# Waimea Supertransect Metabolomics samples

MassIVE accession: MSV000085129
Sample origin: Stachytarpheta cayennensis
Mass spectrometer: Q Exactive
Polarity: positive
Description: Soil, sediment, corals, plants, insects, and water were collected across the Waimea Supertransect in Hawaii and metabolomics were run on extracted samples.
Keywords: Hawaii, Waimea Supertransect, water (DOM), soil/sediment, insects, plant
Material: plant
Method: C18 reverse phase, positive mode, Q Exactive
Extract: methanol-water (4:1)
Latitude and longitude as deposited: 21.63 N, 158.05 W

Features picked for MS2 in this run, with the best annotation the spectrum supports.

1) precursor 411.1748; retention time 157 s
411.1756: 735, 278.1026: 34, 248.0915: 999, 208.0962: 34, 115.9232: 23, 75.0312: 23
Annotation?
No confident match or formula.

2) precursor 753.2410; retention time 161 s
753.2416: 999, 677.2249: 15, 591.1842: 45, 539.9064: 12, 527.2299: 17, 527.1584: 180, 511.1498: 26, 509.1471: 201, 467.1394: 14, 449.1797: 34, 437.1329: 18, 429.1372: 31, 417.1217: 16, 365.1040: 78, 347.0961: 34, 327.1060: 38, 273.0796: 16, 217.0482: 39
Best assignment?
C29H46NaO21+; most likely C29H46O21 as [M+Na]+. No structure assigned. Confidence 0.95.
Annotated peaks: m/z 217.0482 C10H10NaO4+ | m/z 327.1060 C13H20NaO8+ | m/z 347.0961 C12H20NaO10+ | m/z 365.1040 C21H17O6+ | m/z 417.1217 C12H26NaO14+ | m/z 429.1372 C17H26NaO11+ | m/z 449.1797 C21H30NaO9+ | m/z 509.1471 C18H30NaO15+ | m/z 527.1584 C18H32NaO16+ | m/z 753.2416 precursor

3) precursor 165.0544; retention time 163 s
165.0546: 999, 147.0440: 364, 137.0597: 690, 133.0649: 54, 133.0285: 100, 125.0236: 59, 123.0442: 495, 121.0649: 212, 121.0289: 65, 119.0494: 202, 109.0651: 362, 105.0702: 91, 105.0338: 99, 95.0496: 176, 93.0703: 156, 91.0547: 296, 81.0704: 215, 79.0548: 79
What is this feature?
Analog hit: Hydroxyphenyllactic acid | O=C(O)C(O)Cc1ccc(O)cc1 | [M+H]+ | delta -18.0106 | -H2O. 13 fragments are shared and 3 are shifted. That gives C9H9O3+. The scaffold is a hypothesis.
Annotated peaks: m/z 79.0548 C6H7+ loss of C3H2O3 | m/z 81.0704 C6H9+ loss of C3O3 | m/z 91.0547 C7H7+ loss of C2H2O3 | m/z 93.0703 C7H9+ loss of C2O3 | m/z 95.0496 C6H7O+ loss of C3H2O2 | m/z 105.0338 C7H5O+ loss of C2H4O2 | m/z 109.0651 C7H9O+ loss of C2O2 | m/z 119.0494 C8H7O+ loss of CH2O2 | m/z 123.0442 C7H7O2+ loss of C2H2O | m/z 137.0597 C8H9O2+ loss of CO | m/z 147.0440 C9H7O2+ loss of H2O | m/z 165.0546 precursor

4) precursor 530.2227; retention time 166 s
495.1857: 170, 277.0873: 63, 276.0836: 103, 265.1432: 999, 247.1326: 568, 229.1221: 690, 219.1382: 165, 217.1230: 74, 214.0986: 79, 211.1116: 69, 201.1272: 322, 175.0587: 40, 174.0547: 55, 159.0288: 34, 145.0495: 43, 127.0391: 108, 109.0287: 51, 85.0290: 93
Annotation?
C24H36NO12+; most likely C24H32O12 as [M+NH4]+. No structure assigned. Confidence 0.99.
Annotated peaks: m/z 85.0290 C4H5O2+ | m/z 109.0287 C6H5O2+ | m/z 127.0391 C6H7O3+ | m/z 145.0495 C6H9O4+ | m/z 174.0547 C10H8NO2+ | m/z 201.1272 C14H17O+ | m/z 211.1116 C15H15O+ | m/z 217.1230 C14H17O2+ | m/z 219.1382 C14H19O2+ | m/z 229.1221 C15H17O2+ | m/z 247.1326 C15H19O3+ | m/z 265.1432 C15H21O4+ | m/z 276.0836 C11H16O8+• | m/z 277.0873 C18H13O3+ | m/z 495.1857 C24H31O11+ loss of H2O + NH3

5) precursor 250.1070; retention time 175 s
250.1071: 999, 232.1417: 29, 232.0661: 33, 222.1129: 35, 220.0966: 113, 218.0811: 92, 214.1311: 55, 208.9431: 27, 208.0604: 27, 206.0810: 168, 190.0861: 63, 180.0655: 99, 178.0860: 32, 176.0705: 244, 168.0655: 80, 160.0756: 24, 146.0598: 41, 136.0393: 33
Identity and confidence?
The ion is C13H16NO4+. Confidence 0.99.
Annotated peaks: m/z 136.0393 C7H6NO2+ loss of C6H10O2 | m/z 146.0598 C9H8NO+ loss of C4H8O3 | m/z 160.0756 C10H10NO+ loss of C3H6O3 | m/z 168.0655 C8H10NO3+ loss of C5H6O | m/z 176.0705 C10H10NO2+ loss of C3H6O2 | m/z 178.0860 C10H12NO2+ loss of C3H4O2 | m/z 180.0655 C9H10NO3+ loss of C4H6O | m/z 190.0861 C11H12NO2+ loss of C2H4O2 | m/z 206.0810 C11H12NO3+ loss of C2H4O | m/z 208.0604 C10H10NO4+ loss of C3H6 | m/z 218.0811 C12H12NO3+ loss of CH4O | m/z 220.0966 C12H14NO3+ loss of CH2O | m/z 222.1129 C12H16NO3+ loss of CO | m/z 250.1071 precursor

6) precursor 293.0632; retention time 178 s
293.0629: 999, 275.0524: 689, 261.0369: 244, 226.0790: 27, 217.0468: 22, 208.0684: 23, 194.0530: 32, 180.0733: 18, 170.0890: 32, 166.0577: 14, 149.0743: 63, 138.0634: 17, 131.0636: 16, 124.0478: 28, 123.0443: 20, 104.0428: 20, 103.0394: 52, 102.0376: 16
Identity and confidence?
The ion is C12H14NaO7+. This ion alone may not settle the call. Confidence 0.98.
Annotated peaks: m/z 103.0394 C4H7O3+ loss of C8H7NaO4 | m/z 261.0369 C11H10NaO6+ loss of CH4O | m/z 275.0524 C12H12NaO6+ loss of H2O | m/z 293.0629 precursor

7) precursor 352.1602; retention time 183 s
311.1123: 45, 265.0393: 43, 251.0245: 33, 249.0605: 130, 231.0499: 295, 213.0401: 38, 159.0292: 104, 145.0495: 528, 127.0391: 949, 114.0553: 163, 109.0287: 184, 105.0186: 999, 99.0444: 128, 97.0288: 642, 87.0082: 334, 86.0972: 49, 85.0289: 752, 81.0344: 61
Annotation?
C14H26NO9+; most likely C14H22O9 as [M+NH4]+. No structure assigned. Confidence 0.97.
Annotated peaks: m/z 81.0344 C5H5O+ | m/z 85.0289 C4H5O2+ | m/z 87.0082 C3H3O3+ | m/z 97.0288 C5H5O2+ | m/z 99.0444 C5H7O2+ | m/z 105.0186 C3H5O4+ | m/z 109.0287 C6H5O2+ | m/z 127.0391 C6H7O3+ | m/z 145.0495 C6H9O4+ | m/z 159.0292 C6H7O5+ loss of C8H19NO4 | m/z 249.0605 C9H13O8+ loss of C5H13NO
Possible structures for C14H22O9 [M+NH4]+ (probability): 0.10 CC(C)=CCOC1OC(COC(=O)CC(=O)O)C(O)C(O)C1O (in silico) | 0.04 C=CC(C)(C)OC1OC(COC(=O)CC(=O)O)C(O)C(O)C1O (in silico) | 0.86 none of these

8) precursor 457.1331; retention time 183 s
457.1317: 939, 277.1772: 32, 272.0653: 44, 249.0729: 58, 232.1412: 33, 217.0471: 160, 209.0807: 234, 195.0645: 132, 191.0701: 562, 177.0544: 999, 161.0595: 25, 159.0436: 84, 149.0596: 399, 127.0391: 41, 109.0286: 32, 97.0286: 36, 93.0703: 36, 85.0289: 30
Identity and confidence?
C18H26NaO12+; most likely C18H26O12 as [M+Na]+. No structure assigned. Class: Prenol lipids. Confidence 0.99.
Annotated peaks: m/z 127.0391 C6H7O3+ | m/z 149.0596 C9H9O2+ | m/z 159.0436 C10H7O2+ | m/z 177.0544 C10H9O3+ | m/z 191.0701 C11H11O3+ | m/z 209.0807 C11H13O4+ | m/z 217.0471 C10H10NaO4+ | m/z 249.0729 C11H14NaO5+ | m/z 457.1317 precursor

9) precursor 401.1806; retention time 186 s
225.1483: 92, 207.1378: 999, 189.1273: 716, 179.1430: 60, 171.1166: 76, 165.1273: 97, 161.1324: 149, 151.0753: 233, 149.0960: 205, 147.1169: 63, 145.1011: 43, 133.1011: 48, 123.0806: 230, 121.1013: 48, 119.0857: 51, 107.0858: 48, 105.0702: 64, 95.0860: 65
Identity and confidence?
C19H29O9+; most likely C19H28O9 as [M+H]+. No structure assigned. Confidence 0.93.
Annotated peaks: m/z 95.0860 C7H11+ | m/z 105.0702 C8H9+ | m/z 107.0858 C8H11+ | m/z 119.0857 C9H11+ | m/z 121.1013 C9H13+ | m/z 123.0806 C8H11O+ | m/z 133.1011 C10H13+ | m/z 145.1011 C11H13+ | m/z 147.1169 C11H15+ | m/z 149.0960 C10H13O+ | m/z 151.0753 C9H11O2+ | m/z 161.1324 C12H17+ | m/z 165.1273 C11H17O+ | m/z 171.1166 C13H15+ | m/z 179.1430 C12H19O+ | m/z 189.1273 C13H17O+ | m/z 207.1378 C13H19O2+ loss of C6H10O7 | m/z 225.1483 C13H21O3+ loss of C6H8O6

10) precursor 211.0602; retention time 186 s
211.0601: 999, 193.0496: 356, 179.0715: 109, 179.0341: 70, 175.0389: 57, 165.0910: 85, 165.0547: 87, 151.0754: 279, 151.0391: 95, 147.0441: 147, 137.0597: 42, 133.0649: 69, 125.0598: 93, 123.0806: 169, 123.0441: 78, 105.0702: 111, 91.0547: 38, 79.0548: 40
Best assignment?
The ion is C10H11O5+. Confidence 1.00.
Annotated peaks: m/z 79.0548 C6H7+ loss of C4H4O5 | m/z 91.0547 C7H7+ loss of C3H4O5 | m/z 105.0702 C8H9+ loss of C2H2O5 | m/z 123.0441 C7H7O2+ loss of C3H4O3 | m/z 123.0806 C8H11O+ loss of C2O4 | m/z 125.0598 C7H9O2+ loss of C3H2O3 | m/z 133.0649 C9H9O+ loss of CH2O4 | m/z 137.0597 C8H9O2+ loss of C2H2O3 | m/z 147.0441 C9H7O2+ loss of CH2O2 + H2O | m/z 151.0391 C8H7O3+ loss of C2H4O2 | m/z 165.0547 C9H9O3+ loss of CH2O2 | m/z 175.0389 C10H7O3+ loss of 2 H2O | m/z 179.0341 C9H7O4+ loss of CH4O | m/z 193.0496 C10H9O4+ loss of H2O | m/z 211.0601 precursor

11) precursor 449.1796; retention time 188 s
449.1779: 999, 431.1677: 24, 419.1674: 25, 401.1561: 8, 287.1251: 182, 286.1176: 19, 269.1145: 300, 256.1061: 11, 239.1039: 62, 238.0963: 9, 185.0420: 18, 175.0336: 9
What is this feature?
C21H30NaO9+; most likely C21H30O9 as [M+Na]+. No structure assigned. Confidence 0.98.
Annotated peaks: m/z 185.0420 C6H10NaO5+ | m/z 239.1039 C14H16NaO2+ | m/z 269.1145 C15H18NaO3+ loss of C6H12O6 | m/z 287.1251 C15H20NaO4+ loss of C6H10O5 | m/z 419.1674 C20H28NaO8+ loss of CH2O | m/z 431.1677 C21H28NaO8+ loss of H2O | m/z 449.1779 precursor

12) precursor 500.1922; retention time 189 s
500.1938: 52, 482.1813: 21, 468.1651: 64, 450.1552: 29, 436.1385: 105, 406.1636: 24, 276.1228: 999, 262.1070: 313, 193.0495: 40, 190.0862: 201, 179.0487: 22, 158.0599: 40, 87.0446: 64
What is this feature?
The ion is best explained as C26H30NO9+.
Annotated peaks: m/z 87.0446 C4H7O2+ | m/z 158.0599 C10H8NO+ | m/z 190.0862 C11H12NO2+ | m/z 262.1070 C14H16NO4+ | m/z 276.1228 C15H18NO4+ | m/z 436.1385 C24H22NO7+ loss of C2H8O2 | m/z 468.1651 C25H26NO8+ loss of CH4O | m/z 500.1938 precursor
